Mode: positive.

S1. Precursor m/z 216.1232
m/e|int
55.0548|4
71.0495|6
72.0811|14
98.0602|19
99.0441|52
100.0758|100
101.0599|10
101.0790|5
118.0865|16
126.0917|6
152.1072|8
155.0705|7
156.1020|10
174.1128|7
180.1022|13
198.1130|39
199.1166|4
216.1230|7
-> The ion is C10H18NO4+. (p = 1.00). Observed at 1.4 min.
Fragment ions: 55.0548 C4H7+; 71.0495 C4H7O+; 72.0811 C4H10N+; 98.0602 C5H8NO+; 99.0441 C5H7O2+; 100.0758 C5H10NO+; 101.0599 C5H9O2+; 118.0865 C5H12NO2+ (C5H6O2 lost); 126.0917 C7H12NO+ (C3H6O3 lost); 152.1072 C9H14NO+ (CH2O2 + H2O lost); 155.0705 C8H11O3+ (C2H7NO lost); 156.1020 C8H14NO2+ (C2H4O2 lost); 174.1128 C8H16NO3+ (C2H2O lost); 180.1022 C10H14NO2+ (2 H2O lost); 198.1130 C10H16NO3+ (H2O lost); 216.1230 precursor
